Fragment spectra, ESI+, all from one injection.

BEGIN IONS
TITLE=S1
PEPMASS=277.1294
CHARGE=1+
68.998 2
87.008 1 C3H3O3+ (C9H18O4 lost)
105.019 4 C3H5O4+ (C9H16O3 lost)
111.009 15 C5H3O3+ (C7H18O4 lost)
115.040 28 C5H7O3+ (C7H14O4 lost)
116.044 1
129.019 19 C5H5O4+ (C7H16O3 lost)
130.023 1
133.051 48 C5H9O4+ (C7H12O3 lost)
134.055 2
139.004 39
140.007 2
157.016 8
157.051 100 C7H9O4+ (C5H12O3 lost)
158.054 6
167.035 1
185.046 3
END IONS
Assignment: Level 2: Triethyl citrate | C12H20O7 | [M+H]+ | CCOC(=O)CC(O)(CC(=O)OCC)C(=O)OCC. Retention 4.8 min.

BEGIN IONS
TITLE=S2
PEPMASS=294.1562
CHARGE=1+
105.019 4 C3H5O4+ (C9H19NO3 lost)
111.009 6 C5H3O3+ (C7H21NO4 lost)
115.040 18 C5H7O3+ (C7H17NO4 lost)
120.082 3
129.019 10 C5H5O4+ (C7H19NO3 lost)
130.025 1
133.051 30 C5H9O4+ (C7H15NO3 lost)
134.054 2
139.004 19
140.005 2
157.016 7
157.051 100 C7H9O4+ (C5H15NO3 lost)
158.053 5
159.057 2
167.033 2
185.046 3
203.092 1 C9H15O5+ (C3H9NO2 lost)
END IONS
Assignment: Level 2: Triethyl citrate | C12H20O7 | [M+NH4]+ | CCOC(=O)CC(O)(CC(=O)OCC)C(=O)OCC. Retention 4.8 min.

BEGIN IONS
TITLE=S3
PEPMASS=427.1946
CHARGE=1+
79.056 5 C6H7+
105.071 8 C8H9+
107.086 14 C8H11+
109.066 8 C7H9O+
111.082 5 C7H11O+
119.086 6 C9H11+
143.071 7 C7H11O3+
147.118 29 C11H15+
148.122 6
247.132 7 C13H20NaO3+ (C6H12O6 lost)
249.111 8 C12H18NaO4+ (C7H14O5 lost)
274.134 9
292.144 10
307.153 28
308.156 5
367.174 70 C17H28NaO7+ (C2H4O2 lost)
368.177 13
427.194 100 precursor
END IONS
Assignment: C19H32NaO9+; most likely C19H32O9 as [M+Na]+. No structure assigned. Retention 5.0 min.

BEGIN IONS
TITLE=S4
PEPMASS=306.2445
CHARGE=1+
88.079 1
147.118 1
203.144 15 C14H19O+ (C5H13NO lost)
204.147 2
219.175 100 C15H23O+ (C4H9NO lost)
220.179 14
221.181 2
END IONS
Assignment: Composition C19H32NO2+; not identified further. Likely class: Benzene and substituted derivatives. Retention 5.1 min.

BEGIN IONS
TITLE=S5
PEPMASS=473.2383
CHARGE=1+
81.071 2
91.055 3
93.071 4 C7H9+
95.087 3
105.071 8 C8H9+
107.086 4
117.071 19 C9H9+
118.074 2
119.086 5 C9H11+
129.071 2
131.086 52 C10H11+
132.091 6
145.102 26 C11H13+
146.105 3
158.110 4
173.133 100 C13H17+
174.137 16
233.154 4
END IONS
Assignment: Composition C23H37O10+; not identified further. Retention 5.3 min.

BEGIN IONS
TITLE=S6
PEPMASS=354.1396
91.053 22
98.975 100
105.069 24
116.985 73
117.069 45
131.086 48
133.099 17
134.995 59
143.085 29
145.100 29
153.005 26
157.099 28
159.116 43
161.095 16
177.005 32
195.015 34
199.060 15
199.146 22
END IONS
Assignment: No confident match or formula. Retention 5.6 min.

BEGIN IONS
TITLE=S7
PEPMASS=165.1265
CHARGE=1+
67.055 16 C5H7+ (C6H10O lost)
79.055 89 C6H7+ (C5H10O lost)
81.071 100 C6H9+ (C5H8O lost)
82.074 9
91.053 12 C7H7+ (C4H10O lost)
93.069 10 C7H9+ (C4H8O lost)
95.050 17 C6H7O+ (C5H10 lost)
95.086 25 C7H11+ (C4H6O lost)
105.044 24
105.068 8
107.086 9 C8H11+ (C3H6O lost)
109.064 51 C7H9O+ (C4H8 lost)
114.039 12
119.083 8
123.080 76 C8H11O+ (C3H6 lost)
127.074 15
147.115 24
165.127 16 precursor
END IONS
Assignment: Composition C11H17O+; not identified further. Retention 5.7 min.
Structure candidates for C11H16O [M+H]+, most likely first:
- Jasmone, CCC=CCC1=C(C)CCC1=O 0.16
- none of these 0.84

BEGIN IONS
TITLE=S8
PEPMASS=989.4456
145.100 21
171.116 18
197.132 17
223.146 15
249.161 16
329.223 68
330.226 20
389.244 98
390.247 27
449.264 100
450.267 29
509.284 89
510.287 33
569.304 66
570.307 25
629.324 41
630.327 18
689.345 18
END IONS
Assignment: Unknown. Retention 6.5 min.

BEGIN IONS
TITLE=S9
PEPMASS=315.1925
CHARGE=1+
131.085 5 C10H11+ (C10H16O3 lost)
145.063 8
147.080 9 C10H11O+ (C10H16O2 lost)
157.063 7
171.079 14
173.096 4 C12H13O+ (C8H14O2 lost)
187.111 100 C13H15O+ (C7H12O2 lost)
188.114 11
197.130 2
199.110 16 C14H15O+ (C6H12O2 lost)
200.115 2
209.131 7
213.126 17 C15H17O+ (C5H10O2 lost)
214.130 2
227.141 10
251.177 3
269.188 5
315.192 14
END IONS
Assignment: 1,4a-dimethyl-9-oxo-7-propan-2-yl-3,4,10,10a-tetrahydro-2H-phenanthrene-1-carboxylic acid, C20H26O3, [M+H]+, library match (level 2). SMILES CC(C)c1ccc2c(c1)C(=O)CC1C(C)(C(=O)O)CCCC21C. Retention 6.8 min.

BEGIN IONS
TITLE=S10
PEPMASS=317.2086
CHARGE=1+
109.100 10 C8H13+
121.102 7 C9H13+ (C11H16O3 lost)
131.086 3
133.065 3
135.117 4 C10H15+ (C10H14O3 lost)
147.078 9
147.118 3
149.061 7 C9H9O2+ (C11H20O lost)
149.095 100 C10H13O+ (C10H16O2 lost)
150.099 15
163.112 8 C11H15O+ (C9H14O2 lost)
175.113 4
189.126 11
201.127 4 C14H17O+ (C6H12O2 lost)
215.141 4
253.191 4
255.204 3
271.204 13
END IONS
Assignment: C20H29O3+; most likely C20H28O3 as [M+H]+. No structure assigned. Retention 6.9 min.
Structure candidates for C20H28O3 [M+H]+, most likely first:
- CC(C)C1C=CC2=C(CCC3C(C)(C(=O)O)CCCC23C)C1=O 0.44
- C=CC1(C)CC2CCC3C(C)(C(=O)O)CCCC3(C)C2=CC1=O 0.13
- CC(C)C1=CC2=CCC3C(C)(C(=O)O)CCCC3(C)C2CC1=O 0.11
- C=C1C(=O)C23CCC1CC2C1(C)CCCC(C)(C(=O)O)C1CC3 0.07
- CC1=CC23CCC4C(C)(C(=O)O)CCCC4(C)C2CC1C(=O)C3 0.04
- none of these 0.21

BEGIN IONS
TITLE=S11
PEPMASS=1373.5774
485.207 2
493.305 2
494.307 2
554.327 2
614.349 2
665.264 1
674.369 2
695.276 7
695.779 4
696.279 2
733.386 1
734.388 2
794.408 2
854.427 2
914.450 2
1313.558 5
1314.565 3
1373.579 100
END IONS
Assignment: Unknown. Retention 7.0 min.

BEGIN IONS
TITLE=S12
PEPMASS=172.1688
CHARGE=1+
83.050 4
100.079 4
112.112 10 C7H14N+ (C3H8O lost)
114.091 100 C6H12NO+ (C4H10 lost)
115.093 10
128.107 3
129.116 11
130.122 10 C7H16NO+ (C3H6 lost)
172.167 15
END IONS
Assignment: C10H22NO+; most likely C10H21NO as [M+H]+. No structure assigned. Retention 7.0 min.
Structure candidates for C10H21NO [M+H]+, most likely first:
- WS-23, CNC(=O)C(C)(C(C)C)C(C)C 0.26
- none of these 0.74

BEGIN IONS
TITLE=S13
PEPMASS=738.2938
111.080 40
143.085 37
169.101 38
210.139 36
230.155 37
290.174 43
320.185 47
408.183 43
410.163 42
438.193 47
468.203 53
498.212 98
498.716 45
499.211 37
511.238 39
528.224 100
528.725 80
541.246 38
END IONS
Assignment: No annotation. Retention 7.1 min.

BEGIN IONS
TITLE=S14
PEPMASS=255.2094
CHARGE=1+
115.054 4 C9H7+ (C10H20 lost)
117.069 5 C9H9+ (C10H18 lost)
128.062 8
129.069 13 C10H9+ (C9H18 lost)
131.000 8
131.085 80 C10H11+ (C9H16 lost)
132.086 6
143.085 45 C11H11+ (C8H16 lost)
145.097 4
149.012 12
157.101 5 C12H13+ (C7H14 lost)
159.115 7
167.022 5
173.132 100 C13H17+ (C6H10 lost)
174.135 13
185.132 53 C14H17+ (C5H10 lost)
186.135 8
199.147 6 C15H19+ (C4H8 lost)
END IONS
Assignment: Composition C19H27+; not identified further. Retention 7.1 min.
Structure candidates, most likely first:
- 18-Norabieta-8,11,13-trien-4-ol, CC(C)c1ccc2c(c1)CCC1C(C)(O)CCCC21C as [M+H-H2O]+ 0.31
- CC1=CCCC2(C)c3ccc(C(C)C)cc3CCC12 as [M+H]+ (in silico) 0.06
- CC1=CCC2(C)c3ccc(C(C)C)cc3CCC2C1 as [M+H]+ 0.04
- none of these 0.59

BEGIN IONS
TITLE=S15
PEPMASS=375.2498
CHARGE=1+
129.070 1
131.085 8 C10H11+
132.087 1
133.101 1
143.087 3
159.116 3
173.132 100 C13H17+
174.135 12
175.139 1
185.131 22 C14H17+ (C9H18O4 lost)
186.133 3
199.145 1
213.162 1
255.210 4 C19H27+ (C4H8O4 lost)
END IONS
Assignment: C23H35O4+; most likely C23H34O4 as [M+H]+. No structure assigned. Likely class: Prenol lipids. Retention 7.1 min.
Structure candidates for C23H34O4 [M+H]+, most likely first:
- CC(C)c1ccc2c(c1)CCC1C(C)(C(=O)OC(CO)CO)CCCC21C 0.30
- CC(C)c1ccc2c(c1)CCC1C(C)(C(=O)OCC(O)CO)CCCC21C 0.30
- none of these 0.40

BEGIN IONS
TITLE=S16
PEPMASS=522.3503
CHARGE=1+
86.097 4
104.107 20 C5H14NO+
105.109 1
125.000 5 C2H6O4P+
184.072 100 C5H15NO4P+
185.075 6
258.107 3
339.287 4 C21H39O3+ (C5H14NO4P lost)
340.289 1
504.341 4
505.344 2
522.350 24
END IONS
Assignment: Composition C26H53NO7P+; not identified further. Likely class: Glycerophospholipids. Retention 7.2 min.

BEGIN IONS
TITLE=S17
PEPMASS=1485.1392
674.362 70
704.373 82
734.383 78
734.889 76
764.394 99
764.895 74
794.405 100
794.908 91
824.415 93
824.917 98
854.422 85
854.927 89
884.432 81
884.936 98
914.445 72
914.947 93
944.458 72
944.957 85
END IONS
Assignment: Unassigned. Retention 8.2 min.

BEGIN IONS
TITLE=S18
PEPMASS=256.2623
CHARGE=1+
88.076 10 C4H10NO+ (C12H24 lost)
102.092 10 C5H12NO+ (C11H22 lost)
116.109 4 C6H14NO+ (C10H20 lost)
199.152 3
256.262 100 precursor
END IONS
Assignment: C16H34NO+; most likely C16H33NO as [M+H]+. No structure assigned. Retention 8.3 min.

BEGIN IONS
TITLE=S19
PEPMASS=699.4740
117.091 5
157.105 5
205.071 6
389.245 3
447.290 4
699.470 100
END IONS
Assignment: Unknown. Retention 9.5 min.

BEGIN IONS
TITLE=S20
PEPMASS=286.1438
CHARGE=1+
115.967 11
116.974 8
135.045 34 C8H7O2+ (C9H13NO lost)
143.049 27 C10H7O+ (C7H13NO2 lost)
171.044 26 C11H7O2+ (C6H13NO lost)
173.062 9 C11H9O2+ (C6H11NO lost)
192.877 10
201.055 100 C12H9O3+ (C5H11N lost)
202.054 12
210.885 20
228.894 27
230.891 9
233.900 19
238.876 10
251.911 10
256.890 11
284.330 11
286.144 17 precursor
END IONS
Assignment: Composition C17H20NO3+; not identified further. Retention 10.6 min.

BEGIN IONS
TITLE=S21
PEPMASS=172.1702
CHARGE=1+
100.078 3
112.112 13 C7H14N+ (C3H8O lost)
114.092 100 C6H12NO+ (C4H10 lost)
115.097 5
129.114 4
130.121 9
172.171 15 precursor
END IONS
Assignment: C10H22NO+; most likely C10H21NO as [M+H]+. No structure assigned. Retention 11.0 min.
Structure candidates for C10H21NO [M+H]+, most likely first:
- WS-23, CNC(=O)C(C)(C(C)C)C(C)C 0.26
- none of these 0.74

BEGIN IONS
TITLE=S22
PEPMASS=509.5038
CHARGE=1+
115.967 5
226.216 13 C14H28NO+
253.267 10 C16H33N2+
254.247 100 C16H32NO+
255.251 14
271.272 15
281.297 15 C18H37N2+
282.279 85 C18H36NO+
283.285 23
299.303 17
300.316 6
310.311 8 C20H40NO+ (C12H25NO lost)
393.186 10
407.210 5
453.206 10
507.322 13
509.503 9 precursor
END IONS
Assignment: C32H65N2O2+; most likely C32H64N2O2 as [M+H]+. No structure assigned. Retention 11.2 min.
Structure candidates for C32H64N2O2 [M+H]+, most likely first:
- N-[2-(tetradecanoylamino)ethyl]hexadecanamide, CCCCCCCCCCCCCCCC(=O)NCCNC(=O)CCCCCCCCCCCCC 0.50
- none of these 0.50

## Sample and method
Source given for the study: food metagenome
Acquired on: maXis
Preparation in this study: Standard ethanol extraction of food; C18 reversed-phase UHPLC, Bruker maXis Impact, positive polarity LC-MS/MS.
Extract: ethanol
Material: food
Method: C18 RP-UHPLC, positive polarity, maXis Impact
Project: GFOP - Food - Plate9 complex
Keywords: Global FoodOmics, GFOP, food, complex, metabolome, microbiome
